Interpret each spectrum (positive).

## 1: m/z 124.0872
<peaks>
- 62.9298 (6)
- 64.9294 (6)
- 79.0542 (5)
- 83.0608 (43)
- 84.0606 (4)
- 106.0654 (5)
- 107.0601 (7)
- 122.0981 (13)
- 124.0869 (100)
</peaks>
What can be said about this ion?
The ion is C6H10N3+. Estimated probability 1.00. RT = 12.1 min.
Fragment ions: 124.0869 precursor; 107.0601 C6H7N2+ (NH3 lost); 83.0608 C4H7N2+ (C2H3N lost)

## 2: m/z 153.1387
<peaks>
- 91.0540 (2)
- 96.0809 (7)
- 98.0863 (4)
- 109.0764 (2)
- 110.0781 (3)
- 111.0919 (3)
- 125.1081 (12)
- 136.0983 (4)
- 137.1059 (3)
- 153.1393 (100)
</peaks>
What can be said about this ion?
The ion is C9H17N2+. Class: Azepanes. Estimated probability 1.00. RT = 12.1 min.
Fragment ions: 153.1393 precursor; 125.1081 C7H13N2+ (C2H4 lost); 111.0919 C6H11N2+ (C3H6 lost); 109.0764 C6H9N2+ (C3H8 lost); 96.0809 C6H10N+ (C3H7N lost)

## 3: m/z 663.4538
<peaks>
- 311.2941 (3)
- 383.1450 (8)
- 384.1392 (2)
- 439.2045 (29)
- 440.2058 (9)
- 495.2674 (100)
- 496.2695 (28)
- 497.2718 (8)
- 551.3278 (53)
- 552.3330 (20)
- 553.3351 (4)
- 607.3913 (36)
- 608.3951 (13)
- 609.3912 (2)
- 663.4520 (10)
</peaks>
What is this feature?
[M+H]+ of Tris(2,4-di-tert-butylphenyl)phosphate (C42H63O4P); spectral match. c1c(C(C)(C)C)ccc(OP(=O)(Oc2ccc(C(C)(C)C)cc2C(C)(C)C)Oc2ccc(C(C)(C)C)cc2C(C)(C)C)c1C(C)(C)C. RT = 11.0 min.
Fragment ions: 663.4520 precursor; 607.3913 C38H56O4P+ (C4H8 lost); 551.3278 C34H48O4P+; 495.2674 C30H40O4P+; 439.2045 C26H32O4P+; 383.1450 C22H24O4P+

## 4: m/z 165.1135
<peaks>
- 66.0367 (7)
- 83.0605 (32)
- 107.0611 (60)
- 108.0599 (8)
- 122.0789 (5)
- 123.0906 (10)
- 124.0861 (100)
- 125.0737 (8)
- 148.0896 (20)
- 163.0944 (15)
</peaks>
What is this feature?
The ion is C8H13N4+. Estimated probability 1.00. RT = 12.1 min.
Fragment ions: 124.0861 C6H10N3+ (C2H3N lost); 123.0906 C7H11N2+ (CH2N2 lost); 107.0611 C6H7N2+ (C2H6N2 lost); 83.0605 C4H7N2+ (C4H6N2 lost)

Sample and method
Mass spectrometer: maXis
Run type: blank
Study: SEED - Saliva Metabolomics
Keywords: SEED, Saliva
MassIVE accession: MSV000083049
